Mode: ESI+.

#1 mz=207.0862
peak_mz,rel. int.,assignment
55.0547,13,C4H7+
57.0340,20,C3H5O+
61.0289,12,C2H5O2+
69.0338,100,C4H5O+
71.0496,10,C4H7O+
73.0286,19,C3H5O2+
81.0337,45,C5H5O+
83.0493,64,C5H7O+
85.0285,45,C4H5O2+
95.0492,10,C6H7O+
97.0284,28,C5H5O2+
99.0441,45,C5H7O2+
101.0596,10,C5H9O2+
103.0388,17,C4H7O3+
107.0492,10,C7H7O+
111.0441,73,C6H7O2+ loss of C2H8O4
125.0599,10,C7H9O2+ loss of CH6O4
127.0390,29,C6H7O3+ loss of C2H8O3
129.0546,56,C6H9O3+ loss of C2H6O3
153.0546,13,C8H9O3+ loss of 3 H2O
171.0654,32,C8H11O4+ loss of 2 H2O
189.0756,20,C8H13O5+ loss of H2O
-> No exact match. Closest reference: Arabino-2-deoxyhexose, OCC1OC(O)CC(O)C1O ([M+H]+ 165.0757), shifted by +42.0106 (+C2H2O). So [M+H]+ of C8H14O6. Likely change: an acetyl group added. The scaffold is a hypothesis. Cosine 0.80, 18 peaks. Eluted at 0.3 min.

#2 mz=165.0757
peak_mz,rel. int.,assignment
55.0547,14,C4H7+
57.0340,56,C3H5O+
61.0288,17,C2H5O2+
69.0338,100,C4H5O+ loss of C2H8O4
71.0492,12,C4H7O+ loss of C2H6O4
73.0289,12,C3H5O2+ loss of C3H8O3
81.0335,18,C5H5O+ loss of CH8O4
83.0492,50,C5H7O+ loss of CH6O4
85.0285,38,C4H5O2+ loss of C2H8O3
91.0542,10,
95.0491,18,
99.0440,11,C5H7O2+ loss of CH6O3
103.0392,10,C4H7O3+ loss of C2H6O2
111.0440,23,C6H7O2+ loss of 3 H2O
117.0548,12,C5H9O3+ loss of CH4O2
119.0492,40,
123.0440,69,
129.0546,53,C6H9O3+ loss of 2 H2O
137.0600,10,
142.9668,15,
147.0442,17,
148.0392,11,
-> Composition C6H13O5+; not identified further. Eluted at 0.4 min.

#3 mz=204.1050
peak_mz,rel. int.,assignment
55.0549,10,C4H7+
56.0500,13,C3H6N+
61.0110,49,C2H5S+
84.0446,50,C4H6NO+
84.0810,30,C5H10N+
85.0283,10,C4H5O2+
86.0966,12,C5H12N+
101.0598,49,C5H9O2+
110.0965,11,C7H12N+ loss of C2H6O2S
126.0547,80,C6H8NO2+ loss of C3H10S
126.0913,10,C7H12NO+ loss of C2H6OS
130.0499,10,
130.0863,10,C6H12NO2+ loss of C3H6S
138.0554,47,
138.0914,84,C8H12NO+ loss of CH6OS
144.0656,30,
144.1023,15,C7H14NO2+ loss of C2H4S
156.1021,100,C8H14NO2+ loss of CH4S
158.1176,11,C8H16NO2+ loss of CH2S
183.0414,32,
192.0475,24,
204.1053,36,C9H18NO2S+ (precursor)
-> Composition C9H18NO2S+; not identified further. Another ion of the same compound would help confirm this. Eluted at 0.4 min.

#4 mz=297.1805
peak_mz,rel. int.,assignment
81.0699,4,C6H9+
84.9597,9,
121.0399,11,C6H5N2O+
139.0502,100,C6H7N2O2+
158.9275,4,
176.9379,4,
186.9228,3,
191.7882,2,
204.9328,9,
214.9171,3,
232.9277,32,
250.9385,18,
297.1809,48,C15H25N2O4+ (precursor)
-> Composition C15H25N2O4+; not identified further. Another ion of the same compound would help confirm this. Eluted at 2.8 min.

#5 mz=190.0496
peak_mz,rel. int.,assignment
69.0339,2,
87.0443,16,
134.0704,2,
149.0237,4,
162.0550,100,C9H8NO2+ loss of CO
163.0581,3,
166.9873,3,
167.9764,7,
173.0969,3,
190.0497,63,C10H8NO3+ (precursor)
-> Ion C10H8NO3+, likely [M+H]+ of C10H7NO3; structure open. Eluted at 3.1 min.
Candidates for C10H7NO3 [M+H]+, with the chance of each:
- Kynurenic acid, O=C(O)c1cc(=O)c2ccccc2[nH]1 32%
- none of these 68%

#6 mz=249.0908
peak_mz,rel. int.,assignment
84.9598,6,
121.0649,6,
203.1469,5,
221.0955,7,C16H13O+ loss of CO
231.0802,27,C17H11O+ loss of H2O
240.2896,6,
249.0907,100,C17H13O2+ (precursor)
-> Composition C17H13O2+; not identified further. Eluted at 3.4 min.
Candidates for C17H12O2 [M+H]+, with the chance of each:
- 2,2'-spirobi[3H-indene]-1,1'-dione, O=C1c2ccccc2CC12Cc1ccccc1C2=O 11%
- 3'-methylidenespiro[fluorene-9,5'-oxolane]-2'-one, C=C1CC2(OC1=O)c1ccccc1-c1ccccc12 6%
- spiro[1,2-dihydroindene-3,2'-indene]-1',3'-dione, O=C1c2ccccc2C(=O)C12CCc1ccccc12 5%
- none of these 78%

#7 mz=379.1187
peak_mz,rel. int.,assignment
68.0762,1,
69.9837,1,
211.1500,2,
253.1582,2,
259.1326,6,C16H19O3+
299.1243,12,C16H20NaO4+ loss of CH4O2S
334.9068,1,
361.1066,3,
379.1187,100,C17H24NaO6S+ (precursor)
-> Ion C17H24NaO6S+, likely [M+Na]+ of C17H24O6S; structure open. Another ion of the same compound would help confirm this. Eluted at 3.5 min.

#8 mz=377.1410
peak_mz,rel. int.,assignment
80.0454,6,
95.0852,10,C7H11+
107.0857,26,C8H11+
145.1005,8,C11H13+
155.0856,7,C12H11+
193.1008,11,C15H13+
195.1164,10,C15H15+
196.7780,6,
235.1486,24,C18H19+
249.1643,11,C19H21+
250.1713,47,C19H22+•
251.1785,44,C19H23+
297.1843,8,C20H25O2+ loss of SO3
331.1358,100,C19H23O3S+ loss of CH2O2
-> The ion is best explained as C20H25O5S+. Eluted at 3.5 min.

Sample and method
Species: Rattus norvegicus
Acquired on: Q Exactive
Study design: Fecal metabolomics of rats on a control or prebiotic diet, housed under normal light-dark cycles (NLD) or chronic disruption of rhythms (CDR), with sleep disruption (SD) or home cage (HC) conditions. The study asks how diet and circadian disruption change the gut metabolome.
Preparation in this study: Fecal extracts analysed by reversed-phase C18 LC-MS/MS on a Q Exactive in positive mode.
Treatment: prebiotic diet
Material: feces
Setting: chronic disruption of rhythms
Project: ONR Primary - Rat - fecal
